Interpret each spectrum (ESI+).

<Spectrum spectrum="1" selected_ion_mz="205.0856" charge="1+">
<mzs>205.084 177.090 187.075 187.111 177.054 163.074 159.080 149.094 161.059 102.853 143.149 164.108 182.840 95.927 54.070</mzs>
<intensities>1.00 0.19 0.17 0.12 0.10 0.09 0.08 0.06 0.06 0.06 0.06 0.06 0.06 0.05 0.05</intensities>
<annotation>"C12H13O3+ (precursor)" "C11H13O2+ (loss of CO)" "C12H11O2+ (loss of H2O)" "" "C10H9O3+ (loss of C2H4)" "C10H11O2+ (loss of C2H2O)" "C11H11O+ (loss of CH2O2)" "" "C10H9O2+ (loss of C2H4O)" "" "" "" "" "" ""</annotation>
</Spectrum>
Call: The ion is C12H13O3+. Retention 0.1 min.

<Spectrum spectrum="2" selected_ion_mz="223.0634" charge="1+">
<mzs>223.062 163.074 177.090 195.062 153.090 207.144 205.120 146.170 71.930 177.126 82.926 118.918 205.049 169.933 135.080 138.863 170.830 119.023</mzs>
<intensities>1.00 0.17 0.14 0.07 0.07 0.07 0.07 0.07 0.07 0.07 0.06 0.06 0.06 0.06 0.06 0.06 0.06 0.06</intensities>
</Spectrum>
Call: No confident match or formula. Retention 0.4 min.

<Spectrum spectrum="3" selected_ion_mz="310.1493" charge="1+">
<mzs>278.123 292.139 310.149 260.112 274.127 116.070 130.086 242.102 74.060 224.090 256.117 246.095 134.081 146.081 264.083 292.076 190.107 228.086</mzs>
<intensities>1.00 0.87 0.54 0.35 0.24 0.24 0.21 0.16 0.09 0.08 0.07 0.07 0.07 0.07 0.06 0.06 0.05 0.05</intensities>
<annotation>"C11H20NO7+ (loss of CH4O)" "C12H22NO7+ (loss of H2O)" "C12H24NO8+ (precursor)" "C11H18NO6+ (loss of CH6O2)" "C12H20NO6+ (loss of 2 H2O)" "C5H10NO2+" "C6H12NO2+" "C11H16NO5+ (loss of CH8O3)" "C3H8NO+" "C11H14NO4+ (loss of CH10O4)" "C12H18NO5+ (loss of 3 H2O)" "" "C5H12NO3+" "C6H12NO3+" "" "" "C8H16NO4+" "C10H14NO5+ (loss of C2H10O3)"</annotation>
</Spectrum>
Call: Ion C12H24NO8+, likely [M+H]+ of C12H23NO8; structure open. Retention 0.8 min.

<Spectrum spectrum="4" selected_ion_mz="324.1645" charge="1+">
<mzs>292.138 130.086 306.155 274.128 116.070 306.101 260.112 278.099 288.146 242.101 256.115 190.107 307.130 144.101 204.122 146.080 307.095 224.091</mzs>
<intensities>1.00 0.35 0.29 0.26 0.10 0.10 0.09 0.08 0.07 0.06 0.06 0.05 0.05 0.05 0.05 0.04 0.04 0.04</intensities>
<annotation>"C12H22NO7+ (loss of CH4O)" "C6H12NO2+" "" "C12H20NO6+ (loss of CH6O2)" "C5H10NO2+" "" "C11H18NO6+ (loss of C2H8O2)" "" "" "C11H16NO5+ (loss of C2H10O3)" "" "C8H16NO4+" "" "C7H14NO2+" "C9H18NO4+" "C6H12NO3+" "" ""</annotation>
</Spectrum>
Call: Ion C13H26NO8+, likely [M+H]+ of C13H25NO8; structure open. Class: Organooxygen compounds. Retention 0.9 min.

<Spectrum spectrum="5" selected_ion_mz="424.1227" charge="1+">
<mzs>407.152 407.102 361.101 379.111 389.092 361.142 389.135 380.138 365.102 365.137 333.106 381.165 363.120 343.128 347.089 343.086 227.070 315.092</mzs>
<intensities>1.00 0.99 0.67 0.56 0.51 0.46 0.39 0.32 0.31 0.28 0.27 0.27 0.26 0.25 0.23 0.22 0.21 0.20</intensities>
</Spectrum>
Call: Unassigned. Retention 1.4 min.

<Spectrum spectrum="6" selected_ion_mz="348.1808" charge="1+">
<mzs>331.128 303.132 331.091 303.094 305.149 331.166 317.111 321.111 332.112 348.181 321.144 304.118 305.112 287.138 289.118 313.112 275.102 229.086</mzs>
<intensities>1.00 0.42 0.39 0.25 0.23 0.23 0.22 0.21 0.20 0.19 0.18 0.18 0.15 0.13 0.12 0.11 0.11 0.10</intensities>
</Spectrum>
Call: Unassigned. Retention 1.9 min.

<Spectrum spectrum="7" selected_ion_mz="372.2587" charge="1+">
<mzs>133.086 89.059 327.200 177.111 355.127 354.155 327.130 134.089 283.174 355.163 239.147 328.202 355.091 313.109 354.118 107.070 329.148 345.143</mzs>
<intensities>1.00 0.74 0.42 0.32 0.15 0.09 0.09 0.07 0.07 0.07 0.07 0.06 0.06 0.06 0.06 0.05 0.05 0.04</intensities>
<annotation>"C6H13O3+" "C4H9O2+" "C14H31O8+ (loss of C2H7N)" "C8H17O4+" "" "" "" "" "C12H27O7+ (loss of C4H11NO)" "" "C10H23O6+" "" "" "" "" "C4H11O3+" "" ""</annotation>
</Spectrum>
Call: Ion C16H38NO8+, likely [M+NH4]+ of C16H34O8; structure open. Class: Organooxygen compounds. Retention 3.0 min.
Candidates for C16H34O8 [M+NH4]+, with the chance of each: CCOCCOCCOCCOCCOCCOCCOCCO: 0.30; other: 0.70

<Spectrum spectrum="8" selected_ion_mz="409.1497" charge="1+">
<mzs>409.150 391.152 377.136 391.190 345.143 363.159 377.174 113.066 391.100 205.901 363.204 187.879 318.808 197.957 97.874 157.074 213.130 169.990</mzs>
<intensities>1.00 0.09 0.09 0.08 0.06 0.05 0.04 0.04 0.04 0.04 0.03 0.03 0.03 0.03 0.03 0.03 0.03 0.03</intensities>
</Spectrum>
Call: No confident match or formula. Retention 3.5 min.

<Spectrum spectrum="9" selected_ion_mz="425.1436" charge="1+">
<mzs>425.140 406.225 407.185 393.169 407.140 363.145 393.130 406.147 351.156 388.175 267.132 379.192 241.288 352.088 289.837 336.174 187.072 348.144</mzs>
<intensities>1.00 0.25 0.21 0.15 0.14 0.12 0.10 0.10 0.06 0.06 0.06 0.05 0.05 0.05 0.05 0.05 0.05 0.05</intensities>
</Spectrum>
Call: No annotation. Retention 3.5 min.

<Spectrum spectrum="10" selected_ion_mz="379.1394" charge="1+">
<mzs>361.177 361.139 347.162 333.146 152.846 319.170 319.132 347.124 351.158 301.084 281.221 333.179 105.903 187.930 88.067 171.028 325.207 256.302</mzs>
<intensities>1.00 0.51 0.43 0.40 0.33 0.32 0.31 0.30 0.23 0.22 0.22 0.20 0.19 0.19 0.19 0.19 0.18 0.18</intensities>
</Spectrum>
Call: Unassigned. Retention 3.7 min.

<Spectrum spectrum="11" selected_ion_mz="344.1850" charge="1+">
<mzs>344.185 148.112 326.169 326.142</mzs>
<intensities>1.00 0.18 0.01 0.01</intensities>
<annotation>"C20H26NO4+ (precursor)" "C10H14N+" "" ""</annotation>
</Spectrum>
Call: The ion is C20H26NO4+. Retention 3.7 min.

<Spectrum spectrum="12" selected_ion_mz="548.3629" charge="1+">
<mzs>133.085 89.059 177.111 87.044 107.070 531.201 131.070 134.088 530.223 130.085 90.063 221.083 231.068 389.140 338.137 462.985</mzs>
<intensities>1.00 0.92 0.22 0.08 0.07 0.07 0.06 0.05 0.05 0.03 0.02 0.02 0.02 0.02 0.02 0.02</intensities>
<annotation>"C6H13O3+" "C4H9O2+" "C8H17O4+" "C4H7O2+" "C4H11O3+" "" "C6H11O3+" "" "" "" "" "" "" "" "" ""</annotation>
</Spectrum>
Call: Ion C24H54NO12+, likely [M+NH4]+ of C24H50O12; structure open. Class: Organooxygen compounds. Retention 3.8 min.
Candidates for C24H50O12 [M+NH4]+, with the chance of each: CCOCCOCCOCCOCCOCCOCCOCCOCCOCCOCCOCCO (in silico): 0.13; other: 0.87

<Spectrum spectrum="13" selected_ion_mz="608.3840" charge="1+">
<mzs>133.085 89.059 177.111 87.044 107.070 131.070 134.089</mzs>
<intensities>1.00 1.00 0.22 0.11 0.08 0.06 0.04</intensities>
<annotation>"C6H13O3+ (piece *CCOCCOCCO)" "C4H9O2+ (piece *CCOCCO)" "C8H17O4+ (piece *CCOCCOCCOCCO)" "C4H7O2+" "C4H11O3+ (piece *OCCOCCO)" "C6H11O3+" ""</annotation>
</Spectrum>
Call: [M+NH4]+ of C26H54O14: HO-PEG13-OH, OCCOCCOCCOCCOCCOCCOCCOCCOCCOCCOCCOCCOCCO. Class: Organooxygen compounds. Retention 4.1 min.
Candidates for C26H54O14 [M+NH4]+, with the chance of each: HO-PEG13-OH, OCCOCCOCCOCCOCCOCCOCCOCCOCCOCCOCCOCCOCCO: 0.97; other: 0.03

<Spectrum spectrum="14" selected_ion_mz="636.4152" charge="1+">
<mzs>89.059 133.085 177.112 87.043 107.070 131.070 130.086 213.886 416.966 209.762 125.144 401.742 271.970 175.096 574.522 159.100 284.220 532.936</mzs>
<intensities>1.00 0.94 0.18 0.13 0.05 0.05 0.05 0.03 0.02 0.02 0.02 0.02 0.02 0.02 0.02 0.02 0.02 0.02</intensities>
<annotation>"C4H9O2+" "C6H13O3+" "C8H17O4+" "C4H7O2+" "C4H11O3+" "C6H11O3+" "" "" "" "" "" "" "" "" "" "" "" ""</annotation>
</Spectrum>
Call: Ion C28H62NO14+, likely [M+NH4]+ of C28H58O14; structure open. Class: Organooxygen compounds. Retention 4.1 min.
Candidates for C28H58O14 [M+NH4]+, with the chance of each: CCOCCOCCOCCOCCOCCOCCOCCOCCOCCOCCOCCOCCOCCO: 0.19; OCCOCCOCCOCCOCCOCCOCCCCOCCOCCOCCOCCOCCOCCO (in silico): 0.13; other: 0.68

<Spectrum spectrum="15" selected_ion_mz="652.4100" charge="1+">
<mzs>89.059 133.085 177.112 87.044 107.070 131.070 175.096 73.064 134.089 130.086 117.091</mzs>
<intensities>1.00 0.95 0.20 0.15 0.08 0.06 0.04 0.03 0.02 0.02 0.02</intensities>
<annotation>"C4H9O2+" "C6H13O3+" "C8H17O4+" "C4H7O2+" "" "C6H11O3+" "C8H15O4+" "C4H9O+" "" "" "C6H13O2+"</annotation>
</Spectrum>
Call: Level 3: C28H58O15 | [M+NH4]+ | HO-PEG14-OH or isomer | OCCOCCOCCOCCOCCOCCOCCOCCOCCOCCOCCOCCOCCOCCO. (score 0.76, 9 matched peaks). Retention 4.2 min.

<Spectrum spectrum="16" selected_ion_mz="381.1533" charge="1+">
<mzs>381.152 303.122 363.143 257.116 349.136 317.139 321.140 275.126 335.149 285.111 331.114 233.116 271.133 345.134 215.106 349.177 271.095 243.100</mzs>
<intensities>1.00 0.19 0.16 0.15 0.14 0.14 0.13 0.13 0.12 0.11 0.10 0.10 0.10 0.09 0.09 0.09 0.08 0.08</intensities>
<annotation>"C19H25O8+ (precursor)" "C17H19O5+ (loss of C2H6O3)" "C19H23O7+ (loss of H2O)" "C16H17O3+" "" "" "" "C16H19O4+" "" "C17H17O4+ (loss of C2H8O4)" "" "C14H17O3+" "" "" "C14H15O2+" "" "C16H15O4+" "C15H15O3+"</annotation>
</Spectrum>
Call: Ion C19H25O8+, likely [M+H]+ of C19H24O8; structure open. Retention 5.1 min.

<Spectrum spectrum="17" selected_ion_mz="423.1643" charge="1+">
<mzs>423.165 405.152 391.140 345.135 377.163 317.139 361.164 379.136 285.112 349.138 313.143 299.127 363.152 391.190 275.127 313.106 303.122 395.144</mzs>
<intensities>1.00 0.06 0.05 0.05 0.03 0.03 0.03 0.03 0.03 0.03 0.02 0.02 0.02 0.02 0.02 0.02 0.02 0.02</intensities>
<annotation>"C21H27O9+ (precursor)" "C21H25O8+ (loss of H2O)" "" "" "" "" "C20H25O6+ (loss of CH2O3)" "C19H23O8+ (loss of C2H4O)" "C17H17O4+" "" "C19H21O4+" "C18H19O4+" "" "" "C16H19O4+" "C18H17O5+" "C17H19O5+" ""</annotation>
</Spectrum>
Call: The ion is C21H27O9+. Retention 5.4 min.

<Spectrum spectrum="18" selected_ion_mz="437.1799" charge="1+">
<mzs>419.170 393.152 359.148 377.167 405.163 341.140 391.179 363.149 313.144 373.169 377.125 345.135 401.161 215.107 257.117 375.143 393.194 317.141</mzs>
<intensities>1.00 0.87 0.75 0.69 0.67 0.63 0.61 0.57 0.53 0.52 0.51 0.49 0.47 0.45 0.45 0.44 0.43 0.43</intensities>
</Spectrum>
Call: Unknown. Retention 5.6 min.

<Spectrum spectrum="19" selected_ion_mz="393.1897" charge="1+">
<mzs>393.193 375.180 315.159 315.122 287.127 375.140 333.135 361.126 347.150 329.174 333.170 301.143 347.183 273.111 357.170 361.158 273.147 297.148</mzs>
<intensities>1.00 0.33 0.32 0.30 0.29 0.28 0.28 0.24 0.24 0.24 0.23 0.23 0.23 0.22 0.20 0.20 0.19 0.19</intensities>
<annotation>"C21H29O7+ (precursor)" "C21H27O6+ (loss of H2O)" "C19H23O4+ (loss of C2H6O3)" "C18H19O5+ (loss of C3H10O2)" "C17H19O4+" "" "" "" "" "C20H25O4+ (loss of CH2O2 + H2O)" "" "C18H21O4+ (loss of C3H8O3)" "C20H27O5+ (loss of CH2O2)" "C16H17O4+" "" "" "C17H21O3+" "C19H21O3+ (loss of C2H8O4)"</annotation>
</Spectrum>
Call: The ion is C21H29O7+. Retention 6.2 min.

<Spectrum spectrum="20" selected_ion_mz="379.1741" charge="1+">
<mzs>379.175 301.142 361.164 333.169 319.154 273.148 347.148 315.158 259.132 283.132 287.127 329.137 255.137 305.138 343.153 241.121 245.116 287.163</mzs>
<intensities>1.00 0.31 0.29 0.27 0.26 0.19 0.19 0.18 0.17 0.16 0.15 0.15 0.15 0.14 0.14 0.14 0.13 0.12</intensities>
<annotation>"C20H27O7+ (precursor)" "C18H21O4+ (loss of C2H6O3)" "C20H25O6+ (loss of H2O)" "C19H25O5+ (loss of CH2O2)" "" "C17H21O3+" "C19H23O6+ (loss of CH4O)" "C19H23O4+ (loss of CH2O2 + H2O)" "C16H19O3+" "C18H19O3+ (loss of C2H8O4)" "C17H19O4+ (loss of C3H8O3)" "C19H21O5+ (loss of CH6O2)" "C17H19O2+" "C17H21O5+ (loss of C3H6O2)" "C20H23O5+ (loss of 2 H2O)" "C16H17O2+" "C15H17O3+" "C18H23O3+ (loss of C2H4O4)"</annotation>
</Spectrum>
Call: Ion C20H27O7+, likely [M+H]+ of C20H26O7; structure open. Retention 6.5 min.

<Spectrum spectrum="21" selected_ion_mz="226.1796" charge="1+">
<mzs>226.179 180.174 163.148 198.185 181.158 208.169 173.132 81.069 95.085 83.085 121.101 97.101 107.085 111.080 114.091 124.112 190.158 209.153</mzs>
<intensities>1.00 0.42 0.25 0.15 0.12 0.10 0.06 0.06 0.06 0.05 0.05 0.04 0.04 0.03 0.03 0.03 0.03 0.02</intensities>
<annotation>"C13H24NO2+ (precursor)" "C12H22N+ (loss of CH2O2)" "C12H19+ (loss of CH5NO2)" "C12H24NO+ (loss of CO)" "C12H21O+ (loss of CH3NO)" "C13H22NO+ (loss of H2O)" "C13H17+ (loss of 2 H2O + NH3)" "C6H9+" "C7H11+" "C6H11+" "C9H13+" "C7H13+" "C8H11+" "C7H11O+" "C6H12NO+" "C8H14N+" "C13H20N+ (loss of 2 H2O)" "C13H21O2+ (loss of NH3)"</annotation>
</Spectrum>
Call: The ion is C13H24NO2+. Retention 6.5 min.

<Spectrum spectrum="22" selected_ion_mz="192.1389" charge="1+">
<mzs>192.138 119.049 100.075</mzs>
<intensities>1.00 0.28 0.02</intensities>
<annotation>"C12H18NO+ (precursor)" "C8H7O+ (loss of C4H11N)" "C5H10NO+ (loss of C7H8)"</annotation>
</Spectrum>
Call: The ion is C12H18NO+. Class: Benzene and substituted derivatives. Retention 7.0 min.

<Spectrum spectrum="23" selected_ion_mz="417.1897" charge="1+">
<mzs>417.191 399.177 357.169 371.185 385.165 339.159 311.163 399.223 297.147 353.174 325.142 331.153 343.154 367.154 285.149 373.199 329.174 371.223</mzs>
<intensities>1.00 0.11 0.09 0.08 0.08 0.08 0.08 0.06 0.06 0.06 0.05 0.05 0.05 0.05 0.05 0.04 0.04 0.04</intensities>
<annotation>"C23H29O7+ (precursor)" "C23H27O6+ (loss of H2O)" "C21H25O5+ (loss of C2H4O2)" "C22H27O5+ (loss of CH2O2)" "" "C21H23O4+ (loss of C2H6O3)" "C20H23O3+" "" "C19H21O3+" "C22H25O4+ (loss of CH2O2 + H2O)" "C20H21O4+ (loss of C3H8O3)" "C19H23O5+ (loss of C4H6O2)" "C20H23O5+ (loss of C3H6O2)" "C22H23O5+ (loss of CH6O2)" "" "C22H29O5+ (loss of CO2)" "C20H25O4+ (loss of C3H4O3)" ""</annotation>
</Spectrum>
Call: Ion formula probably C23H29O7+. Another ion of the same compound would help confirm this. Retention 7.1 min.

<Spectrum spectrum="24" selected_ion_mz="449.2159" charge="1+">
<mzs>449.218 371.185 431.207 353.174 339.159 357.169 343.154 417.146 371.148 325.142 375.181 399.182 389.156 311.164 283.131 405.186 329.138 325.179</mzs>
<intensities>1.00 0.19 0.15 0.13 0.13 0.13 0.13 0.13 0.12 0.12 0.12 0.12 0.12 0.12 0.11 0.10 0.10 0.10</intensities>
<annotation>"C24H33O8+ (precursor)" "C22H27O5+ (loss of C2H6O3)" "" "C22H25O4+ (loss of C2H8O4)" "C21H23O4+" "C21H25O5+ (loss of C3H8O3)" "C20H23O5+" "" "C21H23O6+ (loss of C3H10O2)" "" "" "" "" "C20H23O3+" "C18H19O3+" "" "C19H21O5+" "C21H25O3+"</annotation>
</Spectrum>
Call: The ion is C24H33O8+. Retention 7.3 min.

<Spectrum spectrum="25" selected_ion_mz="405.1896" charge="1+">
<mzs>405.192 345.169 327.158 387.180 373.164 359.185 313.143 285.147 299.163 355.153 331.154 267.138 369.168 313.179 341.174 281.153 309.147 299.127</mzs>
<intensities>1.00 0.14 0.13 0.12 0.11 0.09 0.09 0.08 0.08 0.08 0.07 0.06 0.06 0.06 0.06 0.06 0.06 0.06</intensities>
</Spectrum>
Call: No annotation. Retention 7.3 min.

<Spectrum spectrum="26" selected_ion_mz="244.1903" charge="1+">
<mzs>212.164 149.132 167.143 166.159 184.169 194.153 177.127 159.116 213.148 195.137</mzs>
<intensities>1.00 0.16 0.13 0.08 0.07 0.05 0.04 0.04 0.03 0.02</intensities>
<annotation>"C12H22NO2+ (loss of CH4O)" "C11H17+ (loss of C2H9NO3)" "C11H19O+ (loss of C2H7NO2)" "C11H20N+ (loss of C2H6O3)" "C11H22NO+ (loss of C2H4O2)" "C12H20NO+ (loss of CH6O2)" "C12H17O+ (loss of CH9NO2)" "" "" ""</annotation>
</Spectrum>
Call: Ion C13H26NO3+, likely [M+H]+ of C13H25NO3; structure open. Class: Fatty Acyls. Retention 7.4 min.

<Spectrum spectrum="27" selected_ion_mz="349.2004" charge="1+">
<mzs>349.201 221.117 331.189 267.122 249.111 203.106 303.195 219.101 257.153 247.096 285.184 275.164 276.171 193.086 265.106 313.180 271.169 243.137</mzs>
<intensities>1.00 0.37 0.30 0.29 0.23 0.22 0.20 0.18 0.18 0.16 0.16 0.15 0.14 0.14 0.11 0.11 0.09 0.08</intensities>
<annotation>"C20H29O5+ (precursor)" "C13H17O3+" "C20H27O4+ (loss of H2O)" "C14H19O5+ (loss of C6H10)" "C14H17O4+" "C13H15O2+" "C19H27O3+ (loss of CH2O2)" "C13H15O3+" "C17H21O2+ (loss of C3H8O3)" "C14H15O4+" "C19H25O2+ (loss of CH2O2 + H2O)" "C17H23O3+ (loss of C3H6O2)" "C17H24O3+•" "C11H13O3+" "C14H17O5+ (loss of C6H12)" "C20H25O3+ (loss of 2 H2O)" "C18H23O2+ (loss of C2H6O3)" "C16H19O2+"</annotation>
</Spectrum>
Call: The ion is C20H29O5+. Retention 7.8 min.

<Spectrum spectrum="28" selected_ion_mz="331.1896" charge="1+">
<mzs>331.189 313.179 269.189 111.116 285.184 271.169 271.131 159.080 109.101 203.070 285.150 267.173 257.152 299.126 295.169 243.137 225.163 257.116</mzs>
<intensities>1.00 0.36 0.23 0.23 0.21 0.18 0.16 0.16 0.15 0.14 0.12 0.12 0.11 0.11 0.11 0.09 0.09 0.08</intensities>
<annotation>"C20H27O4+ (precursor)" "C20H25O3+ (loss of H2O)" "C19H25O+ (loss of CH2O3)" "C8H15+" "C19H25O2+ (loss of CH2O2)" "C18H23O2+ (loss of C2H4O2)" "C17H19O3+ (loss of C3H8O)" "C11H11O+" "C8H13+" "C12H11O3+" "" "C19H23O+ (loss of CH2O2 + H2O)" "C17H21O2+ (loss of C3H6O2)" "" "C20H23O2+ (loss of 2 H2O)" "C16H19O2+ (loss of C4H8O2)" "C17H21+" "C16H17O3+ (loss of C4H10O)"</annotation>
</Spectrum>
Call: The ion is C20H27O4+. Retention 7.9 min.

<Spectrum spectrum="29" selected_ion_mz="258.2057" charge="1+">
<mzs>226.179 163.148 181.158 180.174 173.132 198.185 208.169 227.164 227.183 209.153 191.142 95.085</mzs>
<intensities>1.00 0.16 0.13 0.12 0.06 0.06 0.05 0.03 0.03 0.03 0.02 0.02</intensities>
<annotation>"C13H24NO2+ (loss of CH4O)" "C12H19+ (loss of C2H9NO3)" "C12H21O+ (loss of C2H7NO2)" "C12H22N+ (loss of C2H6O3)" "C13H17+ (loss of CH11NO3)" "C12H24NO+ (loss of C2H4O2)" "C13H22NO+ (loss of CH6O2)" "" "" "" "" ""</annotation>
</Spectrum>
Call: Ion C14H28NO3+, likely [M+H]+ of C14H27NO3; structure open. Class: Fatty Acyls. Retention 8.0 min.
Candidates for C14H27NO3 [M+H]+, with the chance of each: COC(=O)CCCCCCCCCCCC(N)=O (in silico): 0.09; 14-amino-14-oxotetradecanoic acid, NC(=O)CCCCCCCCCCCCC(=O)O (in silico): 0.03; other: 0.88

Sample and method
Source given for the study: environmental samples
Instrument: Q Exactive
Study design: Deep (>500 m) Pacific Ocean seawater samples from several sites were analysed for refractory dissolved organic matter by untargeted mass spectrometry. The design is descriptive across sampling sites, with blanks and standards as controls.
Material: deep seawater dissolved organic matter
Setting: Eastern Tropical North Pacific, deep water (>500 m)
Data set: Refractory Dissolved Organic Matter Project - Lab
